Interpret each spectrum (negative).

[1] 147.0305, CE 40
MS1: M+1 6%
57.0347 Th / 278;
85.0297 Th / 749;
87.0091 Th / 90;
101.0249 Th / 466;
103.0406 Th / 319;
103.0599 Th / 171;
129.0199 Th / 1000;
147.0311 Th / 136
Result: [M-H]- of 2-Hydroxyglutaric acid (C5H8O5); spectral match. O=C(O)CCC(O)C(=O)O The isomer 3-Hydroxyglutaric acid (O=C(O)CC(O)CC(=O)O) fits about as well. Retention time: 1.1 min.
Assigned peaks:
- 147.0311: precursor
- 129.0199: C5H5O4- (H2O lost)
- 103.0406: C4H7O3- (CO2 lost)
- 101.0249: C4H5O3- (CH2O2 lost)
- 85.0297: C4H5O2- (CH2O3 lost)
- 57.0347: C3H5O- (C2H2O4 lost)

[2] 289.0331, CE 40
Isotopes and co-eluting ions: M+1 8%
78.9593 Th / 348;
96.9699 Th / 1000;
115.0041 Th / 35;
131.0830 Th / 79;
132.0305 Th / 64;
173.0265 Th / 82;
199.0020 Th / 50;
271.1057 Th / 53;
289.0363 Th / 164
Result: Likely formula C7H15O10P ([M-H]-, ion C7H14O10P-). Class: Organooxygen compounds. Estimated probability 0.99. Retention time: 1.1 min.
Ranked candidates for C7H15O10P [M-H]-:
- Sedoheptulose 7-phosphate, O=C(CO)C(O)C(O)C(O)C(O)COP(=O)(O)O: 49%
- O=P(O)(O)OCC1OC(O)(CO)C(O)C(O)C1O: 4%
- none of these: 47%
Assigned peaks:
- 289.0363: precursor
- 199.0020: C4H8O7P- (C3H6O3 lost)
- 96.9699: H2O4P- (C7H12O6 lost)
- 78.9593: O3P-

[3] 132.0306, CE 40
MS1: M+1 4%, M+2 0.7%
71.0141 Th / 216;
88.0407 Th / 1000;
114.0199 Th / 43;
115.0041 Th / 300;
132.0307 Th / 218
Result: The ion is C4H6NO4-. Estimated probability 1.00. Retention time: 1.2 min.
Assigned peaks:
- 132.0307: precursor
- 115.0041: C4H3O4- (NH3 lost)
- 114.0199: C4H4NO3- (H2O lost)
- 88.0407: C3H6NO2- (CO2 lost)
- 71.0141: C3H3O2- (CH3NO2 lost)

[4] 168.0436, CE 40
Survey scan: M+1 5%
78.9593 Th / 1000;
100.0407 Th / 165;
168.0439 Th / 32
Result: Likely formula C4H12NO4P ([M-H]-, ion C4H11NO4P-). Class: Organic phosphoric acids and derivatives. Estimated probability 0.98. Retention time: 1.2 min.
Ranked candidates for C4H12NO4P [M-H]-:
- Demanyl phosphate, CN(C)CCOP(=O)(O)O: 34%
- 2-(ethylamino)ethyl dihydrogen phosphate, CCNCCOP(=O)(O)O: 5%
- none of these: 61%
Assigned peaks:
- 168.0439: precursor
- 78.9593: O3P- (C4H11NO lost)

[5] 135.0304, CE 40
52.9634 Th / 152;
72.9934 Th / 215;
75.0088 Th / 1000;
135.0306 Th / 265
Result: The ion is C4H7O5-. Estimated probability 1.00. Retention time: 1.3 min.
Assigned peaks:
- 135.0306: precursor
- 75.0088: C2H3O3- (C2H4O2 lost)
- 72.9934: C2HO3- (C2H6O2 lost)

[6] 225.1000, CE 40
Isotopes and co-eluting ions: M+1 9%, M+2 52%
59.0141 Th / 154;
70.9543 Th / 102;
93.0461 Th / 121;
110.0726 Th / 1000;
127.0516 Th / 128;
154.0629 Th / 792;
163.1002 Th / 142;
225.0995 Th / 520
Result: C9H14N4O3, seen as [M-H]-. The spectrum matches Carnosine, NCCC(=O)NC(Cc1cnc[nH]1)C(=O)O (MSI level 2). Retention time: 1.5 min.
Assigned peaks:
- 225.0995: precursor
- 163.1002: C8H11N4- (CH2O3 lost)
- 154.0629: C6H8N3O2- (C3H5NO lost)
- 127.0516: C5H7N2O2- (C4H6N2O lost)
- 110.0726: C5H8N3- (C4H5NO3 lost)
- 93.0461: C5H5N2- (C4H8N2O3 lost)

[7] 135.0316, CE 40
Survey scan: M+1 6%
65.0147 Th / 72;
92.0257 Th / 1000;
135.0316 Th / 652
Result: Likely formula C5H4N4O ([M-H]-, ion C5H3N4O-). Estimated probability 1.00. Retention time: 2.0 min.
Ranked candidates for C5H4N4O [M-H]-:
- Hypoxanthine, Oc1ncnc2nc[nH]c12: 26%
- Allopurinol, Oc1ncnc2n[nH]cc12: 16%
- 2-Hydroxypurine, O=c1ncc2[nH]cnc2[nH]1: 5%
- none of these: 53%
Assigned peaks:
- 135.0316: precursor
- 92.0257: C4H2N3- (HNCO lost)
- 65.0147: C3HN2- (C2H2N2O lost)

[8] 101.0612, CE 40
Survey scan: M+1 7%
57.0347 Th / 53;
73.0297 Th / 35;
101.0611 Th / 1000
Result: Likely formula C5H10O2 ([M-H]-, ion C5H9O2-). Estimated probability 0.96. Retention time: 2.2 min.
Ranked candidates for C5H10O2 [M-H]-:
- isovalerate, CC(C)CC(=O)O: 8%
- 2-methylbutanoate, CCC(C)C(=O)O: 8%
- Pivalic acid, CC(C)(C)C(=O)O: 6%
- none of these: 78%
Assigned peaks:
- 101.0611: precursor
- 73.0297: C3H5O2- (C2H4 lost)
- 57.0347: C3H5O- (C2H4O lost)

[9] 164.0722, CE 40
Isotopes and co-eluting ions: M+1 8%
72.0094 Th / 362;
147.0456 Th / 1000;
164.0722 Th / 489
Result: Phenylalanine, NC(Cc1ccccc1)C(=O)O; C9H11NO2, [M-H]-. No standard was run. Class: Carboxylic acids and derivatives. Estimated probability 0.97. Retention time: 4.7 min.
Ranked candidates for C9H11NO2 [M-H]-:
- Phenylalanine, NC(Cc1ccccc1)C(=O)O: 97%
- none of these: 3%
Assigned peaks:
- 164.0722: precursor
- 147.0456: C9H7O2- (NH3 lost)
- 72.0094: C2H2NO2- (C7H8 lost)

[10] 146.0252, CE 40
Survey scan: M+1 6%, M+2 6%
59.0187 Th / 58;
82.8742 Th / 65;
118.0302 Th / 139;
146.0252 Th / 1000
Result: Likely formula C8H5NO2 ([M-H]-, ion C8H4NO2-). Estimated probability 0.95. Retention time: 8.0 min.
Ranked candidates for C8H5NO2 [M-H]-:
- Isatin, O=C1C(O)=Nc2ccccc21: 48%
- 1H-indole-6,7-dione, O=C1C=Cc2cc[nH]c2C1=O: 7%
- 2-hydroxy-4-isocyanobenzaldehyde, [C-]#[N+]c1ccc(C=O)c(O)c1: 6%
- none of these: 39%
Assigned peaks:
- 146.0252: precursor
- 118.0302: C7H4NO- (CO lost)

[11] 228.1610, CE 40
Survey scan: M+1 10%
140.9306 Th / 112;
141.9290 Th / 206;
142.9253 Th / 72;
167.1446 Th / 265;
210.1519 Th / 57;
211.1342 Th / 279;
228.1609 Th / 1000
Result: Likely formula C12H23NO3 ([M-H]-, ion C12H22NO3-). Estimated probability 0.99. Retention time: 10.0 min.
Ranked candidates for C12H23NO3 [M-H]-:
- 12-amino-12-oxododecanoic acid, NC(=O)CCCCCCCCCCC(=O)O (in silico): 20%
- none of these: 80%
Assigned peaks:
- 228.1609: precursor
- 211.1342: C12H19O3- (NH3 lost)
- 167.1446: C11H19O- (CH3NO2 lost)

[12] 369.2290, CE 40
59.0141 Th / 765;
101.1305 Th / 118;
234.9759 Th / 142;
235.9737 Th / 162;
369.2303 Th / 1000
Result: The ion is C20H33O6-. Estimated probability 0.92. Retention time: 10.5 min.
Ranked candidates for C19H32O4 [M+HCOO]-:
- 1-Acetoxy-2-hydroxy-16-heptadecyn-4-one, C#CCCCCCCCCCCCC(=O)CC(O)COC(C)=O: 7%
- none of these: 93%
Assigned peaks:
- 369.2303: precursor
- 59.0141: C2H3O2-

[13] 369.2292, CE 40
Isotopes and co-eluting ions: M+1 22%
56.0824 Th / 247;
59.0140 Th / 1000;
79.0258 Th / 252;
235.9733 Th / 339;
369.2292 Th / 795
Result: The ion is C20H33O6-. Estimated probability 0.90. Retention time: 11.0 min.
Ranked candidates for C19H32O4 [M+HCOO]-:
- 1-Acetoxy-2-hydroxy-16-heptadecyn-4-one, C#CCCCCCCCCCCCC(=O)CC(O)COC(C)=O: 30%
- none of these: 70%
Assigned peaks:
- 369.2292: precursor
- 59.0140: C2H3O2-

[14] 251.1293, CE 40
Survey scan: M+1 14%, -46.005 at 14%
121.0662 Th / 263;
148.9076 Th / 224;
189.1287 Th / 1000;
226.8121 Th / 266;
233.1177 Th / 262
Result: The ion is C14H19O4-. Estimated probability 0.97. Retention time: 11.4 min.
Assigned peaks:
- 189.1287: C13H17O- (CH2O3 lost)
- 121.0662: C8H9O- (C6H10O3 lost)

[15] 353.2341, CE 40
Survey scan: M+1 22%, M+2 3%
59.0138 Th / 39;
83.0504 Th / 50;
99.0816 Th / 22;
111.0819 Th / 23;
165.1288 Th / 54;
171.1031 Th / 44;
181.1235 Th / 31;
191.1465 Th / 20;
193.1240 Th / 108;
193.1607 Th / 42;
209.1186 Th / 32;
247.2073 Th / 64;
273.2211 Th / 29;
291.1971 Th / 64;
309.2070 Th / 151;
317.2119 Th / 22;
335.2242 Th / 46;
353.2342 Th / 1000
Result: [M-H]- of dinoprost (C20H34O5); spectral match. CCCCCC(O)C=CC1C(O)CC(O)C1CC=CCCCC(=O)O. Retention time: 11.5 min.
Assigned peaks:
- 353.2342: precursor
- 335.2242: C20H31O4- (H2O lost)
- 309.2070: C18H29O4- (C2H4O lost)
- 291.1971: C18H27O3- (C2H6O2 lost)
- 247.2073: C17H27O- (C3H6O4 lost)
- 209.1186: C12H17O3- (C8H16O2 lost)
- 193.1607: C13H21O- (C7H12O4 lost)
- 193.1240: C12H17O2- (C8H16O3 lost)
- 181.1235: C11H17O2- (C9H16O3 lost)
- 171.1031: C9H15O3- (C11H18O2 lost)
- 165.1288: C11H17O- (C9H16O4 lost)
- 111.0819: C7H11O-
- 83.0504: C5H7O-
- 59.0138: C2H3O2- acetate or sugar cross-ring ion

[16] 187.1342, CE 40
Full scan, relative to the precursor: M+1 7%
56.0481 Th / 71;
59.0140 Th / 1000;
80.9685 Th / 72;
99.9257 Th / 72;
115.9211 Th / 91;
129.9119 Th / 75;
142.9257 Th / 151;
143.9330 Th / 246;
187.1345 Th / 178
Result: The ion is C10H19O3-. Estimated probability 0.99. Retention time: 11.6 min.
Assigned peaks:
- 187.1345: precursor
- 59.0140: C2H3O2- (C8H16O lost)

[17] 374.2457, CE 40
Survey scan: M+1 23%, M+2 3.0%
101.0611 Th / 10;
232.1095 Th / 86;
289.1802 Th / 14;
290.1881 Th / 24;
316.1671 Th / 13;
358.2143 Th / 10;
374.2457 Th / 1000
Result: The ion is C21H32N3O3-. Class: Benzene and substituted derivatives. Estimated probability 0.90. Retention time: 11.9 min.
Assigned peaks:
- 374.2457: precursor
- 358.2143: C20H28N3O3- (CH4 lost)
- 316.1671: C17H22N3O3- (C4H10 lost)
- 290.1881: C16H24N3O2- (C5H8O lost)
- 289.1802: C16H23N3O2-•
- 232.1095: C12H14N3O2- (C9H18O lost)
- 101.0611: C5H9O2-

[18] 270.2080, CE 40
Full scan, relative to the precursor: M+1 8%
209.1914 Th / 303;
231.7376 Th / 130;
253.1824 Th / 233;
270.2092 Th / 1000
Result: The ion is C15H28NO3-. Estimated probability 0.98. Retention time: 12.0 min.
Assigned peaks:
- 270.2092: precursor
- 253.1824: C15H25O3- (NH3 lost)
- 209.1914: C14H25O- (CH3NO2 lost)

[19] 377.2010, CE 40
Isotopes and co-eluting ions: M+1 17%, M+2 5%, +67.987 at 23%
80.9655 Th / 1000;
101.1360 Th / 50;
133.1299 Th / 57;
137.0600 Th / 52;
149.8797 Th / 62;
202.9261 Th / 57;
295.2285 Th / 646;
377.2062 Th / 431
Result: The ion is C18H33O6S-. Estimated probability 0.99. Retention time: 12.0 min.
Assigned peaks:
- 295.2285: C18H31O3- (H2O3S lost)
- 80.9655: HO3S-

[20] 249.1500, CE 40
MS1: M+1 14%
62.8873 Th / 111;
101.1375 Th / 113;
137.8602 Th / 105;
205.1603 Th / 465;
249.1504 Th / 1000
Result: The ion is C15H21O3-. Estimated probability 0.91. Retention time: 13.1 min.
Ranked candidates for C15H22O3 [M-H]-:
- 3,5-Di-Tert-Butyl-4-Hydroxybenzoic Acid, CC(C)(C)c1cc(C(=O)O)cc(C(C)(C)C)c1O: 12%
- none of these: 88%
Assigned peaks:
- 249.1504: precursor
- 205.1603: C14H21O- (CO2 lost)

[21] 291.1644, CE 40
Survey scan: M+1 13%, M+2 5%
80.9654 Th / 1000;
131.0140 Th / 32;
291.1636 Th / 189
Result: The ion is C14H27O4S-. Estimated probability 0.98. Retention time: 13.5 min.
Assigned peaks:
- 291.1636: precursor
- 80.9654: HO3S-

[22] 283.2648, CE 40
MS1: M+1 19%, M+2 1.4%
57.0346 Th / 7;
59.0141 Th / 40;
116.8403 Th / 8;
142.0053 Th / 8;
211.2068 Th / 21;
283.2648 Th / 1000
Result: The ion is C18H35O2-. May be an in-source fragment. Estimated probability 1.00. Retention time: 14.1 min.
Assigned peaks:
- 283.2648: precursor
- 211.2068: C14H27O- (C4H8O lost)
- 59.0141: C2H3O2-
- 57.0346: C3H5O-

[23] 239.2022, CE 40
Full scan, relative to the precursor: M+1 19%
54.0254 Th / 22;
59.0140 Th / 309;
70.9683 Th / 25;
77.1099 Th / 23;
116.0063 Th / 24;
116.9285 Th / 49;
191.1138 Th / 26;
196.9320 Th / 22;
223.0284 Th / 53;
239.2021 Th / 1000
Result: The ion is C15H27O2-. Estimated probability 0.99. Retention time: 14.1 min.
Assigned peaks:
- 239.2021: precursor
- 59.0140: C2H3O2- (C13H24 lost)

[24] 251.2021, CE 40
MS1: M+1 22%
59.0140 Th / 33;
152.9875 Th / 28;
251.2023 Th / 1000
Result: The ion is C16H27O2-. This ion alone may not settle the call. Estimated probability 0.92. Retention time: 14.2 min.
Assigned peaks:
- 251.2023: precursor
- 59.0140: C2H3O2- (C14H24 lost)

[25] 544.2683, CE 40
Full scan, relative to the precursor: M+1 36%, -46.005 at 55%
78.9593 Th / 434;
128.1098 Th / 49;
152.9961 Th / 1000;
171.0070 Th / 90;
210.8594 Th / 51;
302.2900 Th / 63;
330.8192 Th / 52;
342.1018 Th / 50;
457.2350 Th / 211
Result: The ion is C26H43NO9P-. Estimated probability 1.00. Retention time: 14.2 min.
Assigned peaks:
- 171.0070: C3H8O6P-
- 152.9961: C3H6O5P-
- 78.9593: O3P-

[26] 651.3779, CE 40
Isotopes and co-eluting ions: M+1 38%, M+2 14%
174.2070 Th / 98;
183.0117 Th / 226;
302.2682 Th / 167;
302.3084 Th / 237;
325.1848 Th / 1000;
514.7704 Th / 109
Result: The ion is C36H59O6S2-. This ion alone may not settle the call. Estimated probability 0.93. Retention time: 14.2 min.
Assigned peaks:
- 325.1848: C18H29O3S-
- 183.0117: C8H7O3S-

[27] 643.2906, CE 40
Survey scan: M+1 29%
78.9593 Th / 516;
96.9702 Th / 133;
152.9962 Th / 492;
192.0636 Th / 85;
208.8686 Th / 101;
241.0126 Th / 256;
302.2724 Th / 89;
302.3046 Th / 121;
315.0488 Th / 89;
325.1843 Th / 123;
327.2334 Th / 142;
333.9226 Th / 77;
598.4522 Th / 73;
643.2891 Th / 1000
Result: [M-H]- of LPI 22:6, C31H49O12P (rule-based lipid annotation). The chain is known only by its carbons and double bonds. Retention time: 14.2 min.
Assigned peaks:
- 643.2891: precursor
- 327.2334: C22H31O2-
- 315.0488: C9H16O10P-
- 241.0126: C6H10O8P-
- 152.9962: C3H6O5P-
- 96.9702: H2O4P-
- 78.9593: O3P-

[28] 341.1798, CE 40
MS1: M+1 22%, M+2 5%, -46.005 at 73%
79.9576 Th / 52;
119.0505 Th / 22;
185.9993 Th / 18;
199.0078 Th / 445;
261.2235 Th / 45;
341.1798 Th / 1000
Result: The ion is C18H29O4S-. Estimated probability 1.00. Retention time: 14.2 min.
Assigned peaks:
- 341.1798: precursor
- 261.2235: C18H29O- (SO3 lost)
- 199.0078: C8H7O4S- (C10H22 lost)
- 119.0505: C8H7O-

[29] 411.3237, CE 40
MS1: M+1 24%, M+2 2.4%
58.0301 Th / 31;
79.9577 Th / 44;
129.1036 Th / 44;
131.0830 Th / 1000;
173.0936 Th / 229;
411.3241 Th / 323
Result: Likely formula C23H44N2O4 ([M-H]-, ion C23H43N2O4-). Estimated probability 0.99. Retention time: 14.3 min.
Assigned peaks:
- 411.3241: precursor
- 173.0936: C7H13N2O3-
- 131.0830: C5H11N2O2-
- 129.1036: C6H13N2O-

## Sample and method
Organism or sample type: Mus musculus
Instrument: Thermo Q Exactive HF hybrid Orbitrap
Study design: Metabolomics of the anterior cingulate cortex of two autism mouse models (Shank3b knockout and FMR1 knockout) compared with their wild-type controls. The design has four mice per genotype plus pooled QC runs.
Genotype: wild type
Material: anterior cingulate cortex
Strain: C57 (wild-type control for Shank3b)
Run details: sample source: Anterior Cingulate Cortex; treatment: WT
Project: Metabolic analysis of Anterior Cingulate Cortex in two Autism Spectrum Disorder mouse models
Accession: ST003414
